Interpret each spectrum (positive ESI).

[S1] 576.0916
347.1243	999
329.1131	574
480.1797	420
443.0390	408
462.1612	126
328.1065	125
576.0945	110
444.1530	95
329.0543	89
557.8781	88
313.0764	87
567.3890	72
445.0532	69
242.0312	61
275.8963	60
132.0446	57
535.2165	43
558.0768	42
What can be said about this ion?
No annotation. Elutes at 9.2 min.

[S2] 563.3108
563.3120	999 <C33H43N2O6+ precursor>
414.2062	425 <C27H28NO3+>
545.3020	268 <C33H41N2O5+>
505.2693	215 <C30H37N2O5+>
132.1016	162 <C6H14NO2+>
432.2161	153 <C27H30NO4+>
86.0958	128 <C5H12N+>
356.1649	77 <C24H22NO2+>
374.1745	35 <C24H24NO3+>
386.2109	29 <C26H28NO2+>
298.1581	27 <C22H20N+>
342.1480	24 <C23H20NO2+>
315.1597	23 <C19H23O4+>
360.1572	20 <C23H22NO3+>
415.2111	18
130.0650	14
546.3083	13
503.8860	12
Best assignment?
Ion C33H43N2O6+, likely [M+H]+ of C33H42N2O6; structure open. Likely class: Naphthopyrans. Estimated probability 0.97. Elutes at 9.1 min.

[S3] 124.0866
124.0873	999 <C6H10N3+ precursor>
42.0331	799 <C2H4N+>
83.0605	634 <C4H7N2+>
107.0606	147 <C6H7N2+>
67.9345	77
56.0489	42 <C3H6N+>
108.9796	35
106.0646	35
64.9853	32
66.0343	22
51.0068	17
55.9344	16
75.0102	16
What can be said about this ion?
Ion formula C6H10N3+; adduct and structure open. Estimated probability 1.00. Elutes at 9.1 min.

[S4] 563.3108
414.2064	999 <C27H28NO3+>
132.1016	722 <C6H14NO2+>
505.2701	476 <C30H37N2O5+>
86.0957	459 <C5H12N+>
356.1648	420 <C24H22NO2+>
432.2167	265 <C27H30NO4+>
374.1750	262 <C24H24NO3+>
315.1616	207 <C22H21NO+•>
342.1483	135 <C23H20NO2+>
545.3032	130
130.0653	87 <C9H8N+>
563.3119	49 <C33H43N2O6+ precursor>
182.0962	48 <C13H12N+>
360.1584	46 <C23H22NO3+>
386.2097	38
343.1549	34
314.1522	30
130.0850	28
Best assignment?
Ion C33H43N2O6+, likely [M+H]+ of C33H42N2O6; structure open. Estimated probability 0.98. Elutes at 9.1 min.

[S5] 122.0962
122.0964	999 <C8H12N+ precursor>
79.0541	824 <C6H7+>
107.0724	219 <C7H9N+•>
53.0384	159 <C4H5+>
94.0645	122 <C6H8N+>
95.0485	109
106.0644	80 <C7H8N+>
79.9414	79
98.9741	42
79.0968	26
107.0935	24
Which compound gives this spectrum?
Ion C8H12N+, likely [M+H]+ of C8H11N; structure open. Estimated probability 0.95. Elutes at 9.1 min.
Ranked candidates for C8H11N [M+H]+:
  2,4,6-Trimethylpyridine, Cc1cc(C)nc(C)c1 0.31
  2,3,6-trimethylpyridine, Cc1ccc(C)c(C)n1 0.06
  something else 0.63

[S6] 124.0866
42.0333	999 <C2H4N+>
124.0863	963 <C6H10N3+ precursor>
83.0601	941 <C4H7N2+>
66.0330	113 <C4H4N+>
41.0386	68 <C3H5+>
107.0605	64 <C6H7N2+>
67.9341	56
118.9970	36
79.0540	34
82.9352	25
55.9342	24
42.0664	24
What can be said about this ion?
Ion formula C6H10N3+; adduct and structure open. Estimated probability 1.00. Elutes at 9.1 min.

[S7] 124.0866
42.0331	999 <C2H4N+>
124.0866	924 <C6H10N3+ precursor>
83.0599	354 <C4H7N2+>
67.9350	155
55.9343	80
57.9357	71
66.0348	69
107.0601	66 <C6H7N2+>
56.0482	36
82.9397	32
Which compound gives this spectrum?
Ion formula C6H10N3+; adduct and structure open. Estimated probability 1.00. Elutes at 9.0 min.

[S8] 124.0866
42.0336	999 <C2H4N+>
83.0605	630 <C4H7N2+>
124.0869	572 <C6H10N3+ precursor>
66.0330	110 <C4H4N+>
107.0595	72 <C6H7N2+>
67.9349	49
59.0483	32
81.9377	20
Best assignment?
Ion formula C6H10N3+; adduct and structure open. Estimated probability 1.00. Elutes at 9.4 min.

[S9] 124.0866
42.0330	999 <C2H4N+>
67.0411	159
55.9341	106
83.0605	106 <C4H7N2+>
79.0411	91
67.9347	48
42.0673	29
41.9434	26
Which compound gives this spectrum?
Ion C6H10N3+, likely [M+H]+ of C6H9N3; structure open. Estimated probability 0.94. Elutes at 9.2 min.
Ranked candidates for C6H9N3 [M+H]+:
  2,4,6-trimethyl-1,3,5-triazine, Cc1nc(C)nc(C)n1 0.15
  Cyanomethine, Cc1cc(N)nc(C)n1 0.09
  2,5-dimethylpyrimidin-4-amine, Cc1ncc(C)c(N)n1 0.03
  something else 0.73

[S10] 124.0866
42.0334	999 <C2H4N+>
124.0867	886 <C6H10N3+ precursor>
83.0605	786 <C4H7N2+>
107.0598	75 <C6H7N2+>
69.0225	71
66.0339	63 <C4H4N+>
80.0490	47 <C5H6N+>
92.0107	40
103.0029	30
What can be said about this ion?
Ion formula C6H10N3+; adduct and structure open. Estimated probability 1.00. Elutes at 9.5 min.

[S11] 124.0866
42.0334	999 <C2H4N+>
124.0866	671 <C6H10N3+ precursor>
83.0605	561 <C4H7N2+>
66.0335	94 <C4H4N+>
107.0582	40
72.9378	37
68.0088	34
67.9346	31
81.9610	30
79.0026	24
Which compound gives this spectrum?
Ion formula C6H10N3+; adduct and structure open. Estimated probability 1.00. Elutes at 9.1 min.

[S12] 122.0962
41.0381	999 <C3H5+>
79.0543	937 <C6H7+>
77.0363	500
65.0380	406 <C5H5+>
42.0333	233 <C2H4N+>
107.0728	228 <C7H9N+•>
81.9368	162
65.9409	149
53.0388	139 <C4H5+>
106.0625	132
55.9337	115
120.0801	105
122.0965	75 <C8H12N+ precursor>
65.9580	23
Identity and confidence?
Ion C8H12N+, likely [M+H]+ of C8H11N; structure open. Estimated probability 0.95. Elutes at 9.4 min.
Ranked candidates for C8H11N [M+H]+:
  2,4,6-Trimethylpyridine, Cc1cc(C)nc(C)c1 0.28
  2,3,6-trimethylpyridine, Cc1ccc(C)c(C)n1 0.06
  2,3,5-Trimethylpyridine, Cc1cnc(C)c(C)c1 0.04
  something else 0.62

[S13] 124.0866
124.0866	999 <C6H10N3+ precursor>
83.0606	119 <C4H7N2+>
42.0331	107 <C2H4N+>
67.9347	22
65.9938	18
107.0606	8 <C6H7N2+>
Annotation?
Ion formula C6H10N3+; adduct and structure open. Estimated probability 1.00. Elutes at 9.4 min.

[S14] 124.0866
124.0868	999 <C6H10N3+ precursor>
42.0335	817 <C2H4N+>
83.0597	418 <C4H7N2+>
107.0607	213 <C6H7N2+>
66.0345	103 <C4H4N+>
94.9968	51
77.0388	22
Identity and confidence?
Ion formula C6H10N3+; adduct and structure open. Estimated probability 1.00. Elutes at 9.4 min.

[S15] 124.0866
124.0868	999 <C6H10N3+ precursor>
42.0334	676 <C2H4N+>
83.0602	596 <C4H7N2+>
66.0338	275 <C4H4N+>
107.0601	137 <C6H7N2+>
83.0908	40
56.9336	31
42.0640	21
59.0597	19
What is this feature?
Ion formula C6H10N3+; adduct and structure open. Estimated probability 1.00. Elutes at 9.5 min.

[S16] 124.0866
83.0601	999 <C4H7N2+>
124.0867	817 <C6H10N3+ precursor>
42.0334	674 <C2H4N+>
66.0340	87 <C4H4N+>
67.9346	76
59.0607	40
Which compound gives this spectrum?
Ion formula C6H10N3+; adduct and structure open. Estimated probability 1.00. Elutes at 9.4 min.

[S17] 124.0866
42.0333	999 <C2H4N+>
124.0873	699 <C6H10N3+ precursor>
83.0601	551 <C4H7N2+>
107.0610	113 <C6H7N2+>
66.0337	100 <C4H4N+>
68.9817	37
42.0659	24
Best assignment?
Ion formula C6H10N3+; adduct and structure open. Estimated probability 1.00. Elutes at 9.3 min.

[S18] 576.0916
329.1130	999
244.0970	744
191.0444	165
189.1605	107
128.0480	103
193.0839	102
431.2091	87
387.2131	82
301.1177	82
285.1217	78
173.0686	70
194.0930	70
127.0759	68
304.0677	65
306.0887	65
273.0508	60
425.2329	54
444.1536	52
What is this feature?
Not annotated. Elutes at 9.2 min.

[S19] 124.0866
42.0335	999 <C2H4N+>
124.0867	976 <C6H10N3+ precursor>
83.0599	639 <C4H7N2+>
66.0320	49
67.9345	48
107.0587	48
43.0166	38
107.0720	38
59.0594	26
40.9877	22
Best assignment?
Ion formula C6H10N3+; adduct and structure open. Estimated probability 1.00. Elutes at 9.3 min.

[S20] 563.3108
563.3118	999 <C33H43N2O6+ precursor>
414.2056	578 <C27H28NO3+>
545.2999	422 <C33H41N2O5+>
505.2682	296 <C30H37N2O5+>
132.1006	284
432.2156	250 <C27H30NO4+>
86.0960	135 <C5H12N+>
386.2106	67 <C26H28NO2+>
315.1597	46 <C19H23O4+>
374.1739	40 <C24H24NO3+>
356.1636	32 <C24H22NO2+>
487.2608	26
415.2135	25
314.1511	23
342.1482	21
130.0642	16
505.5874	15
360.1609	15
What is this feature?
Ion C33H43N2O6+, likely [M+H]+ of C33H42N2O6; structure open. Likely class: Naphthopyrans. Estimated probability 0.97. Elutes at 9.2 min.

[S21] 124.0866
42.0332	999 <C2H4N+>
124.0870	760 <C6H10N3+ precursor>
83.0603	367 <C4H7N2+>
107.0609	89 <C6H7N2+>
67.9335	37
66.0323	21
42.0674	20
Identity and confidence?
Ion formula C6H10N3+; adduct and structure open. Estimated probability 1.00. Elutes at 9.4 min.

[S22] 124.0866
124.0869	999 <C6H10N3+ precursor>
42.0330	851 <C2H4N+>
83.0601	600 <C4H7N2+>
107.0605	116 <C6H7N2+>
81.0575	64
55.9339	44
66.0328	39 <C4H4N+>
67.9338	35
51.9400	28
What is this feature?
Ion formula C6H10N3+; adduct and structure open. Estimated probability 1.00. Elutes at 9.5 min.

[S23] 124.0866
124.0870	999 <C6H10N3+ precursor>
83.0604	819 <C4H7N2+>
42.0335	619 <C2H4N+>
66.0339	80 <C4H4N+>
107.0594	62 <C6H7N2+>
67.9343	27
79.0534	26
83.0950	20
56.0479	20
Best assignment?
Ion formula C6H10N3+; adduct and structure open. Estimated probability 1.00. Elutes at 9.2 min.

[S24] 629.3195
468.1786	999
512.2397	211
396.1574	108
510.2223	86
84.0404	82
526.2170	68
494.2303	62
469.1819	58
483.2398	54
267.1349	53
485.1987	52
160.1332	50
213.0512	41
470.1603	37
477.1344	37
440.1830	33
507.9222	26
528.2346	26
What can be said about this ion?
No annotation. Elutes at 9.5 min.

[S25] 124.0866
124.0869	999 <C6H10N3+ precursor>
83.0604	849 <C4H7N2+>
42.0330	615 <C2H4N+>
107.0584	41
122.0901	29
64.9773	24
56.9646	23
83.0951	21
Annotation?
Ion formula C6H10N3+; adduct and structure open. Estimated probability 1.00. Elutes at 9.2 min.

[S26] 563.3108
414.2067	999 <C27H28NO3+>
132.1019	763 <C6H14NO2+>
505.2699	442 <C30H37N2O5+>
86.0962	373 <C5H12N+>
356.1649	343 <C24H22NO2+>
432.2169	310 <C27H30NO4+>
374.1759	268 <C24H24NO3+>
315.1605	219 <C22H21NO+•>
130.0648	115 <C9H8N+>
386.2123	97 <C26H28NO2+>
545.2991	96 <C33H41N2O5+>
342.1486	86 <C23H20NO2+>
360.1593	64 <C23H22NO3+>
182.0961	54 <C13H12N+>
563.3104	46 <C33H43N2O6+ precursor>
316.1715	36
487.2560	34
506.2712	33
Best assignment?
Ion C33H43N2O6+, likely [M+H]+ of C33H42N2O6; structure open. Likely class: Naphthopyrans. Estimated probability 0.97. Elutes at 9.2 min.

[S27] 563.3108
563.3125	999 <C33H43N2O6+ precursor>
414.2070	459 <C27H28NO3+>
545.3018	299 <C33H41N2O5+>
505.2705	254 <C30H37N2O5+>
432.2181	252
132.1020	247 <C6H14NO2+>
86.0964	100 <C5H12N+>
374.1743	45 <C24H24NO3+>
356.1651	44 <C24H22NO2+>
130.0648	38 <C9H8N+>
386.2129	35
315.1605	22
343.1567	21
415.2097	19
487.2565	16
360.1597	15
342.1496	14
172.0761	14
What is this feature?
Ion C33H43N2O6+, likely [M+H]+ of C33H42N2O6; structure open. Likely class: Naphthopyrans. Estimated probability 0.98. Elutes at 9.1 min.

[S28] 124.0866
42.0330	999 <C2H4N+>
124.0867	946 <C6H10N3+ precursor>
83.0599	718 <C4H7N2+>
107.0604	250 <C6H7N2+>
66.0324	96
51.9382	81
106.0645	74
43.0364	69
54.0314	44
94.9982	40
42.0673	20
What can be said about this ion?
Ion formula C6H10N3+; adduct and structure open. Estimated probability 1.00. Elutes at 9.2 min.

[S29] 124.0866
124.0868	999 <C6H10N3+ precursor>
42.0331	915 <C2H4N+>
83.0600	793 <C4H7N2+>
107.0609	263 <C6H7N2+>
59.0607	106 <C2H7N2+>
65.9929	102
70.9524	101
81.9351	32
67.9346	27
42.0639	19
Annotation?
Ion formula C6H10N3+; adduct and structure open. Estimated probability 1.00. Elutes at 9.2 min.

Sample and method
Organism: Aspergillus section Flavi
Instrument: Agilent Quadrupole Time-of-Flight LC/MS
Preparation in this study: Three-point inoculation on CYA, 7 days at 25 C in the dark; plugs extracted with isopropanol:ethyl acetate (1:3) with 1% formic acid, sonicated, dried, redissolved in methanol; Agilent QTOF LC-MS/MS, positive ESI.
Time: 7 days
Extract: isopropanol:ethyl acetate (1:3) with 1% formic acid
Medium: Czapek yeast agar (CYA)
Material: agar culture plugs
Study: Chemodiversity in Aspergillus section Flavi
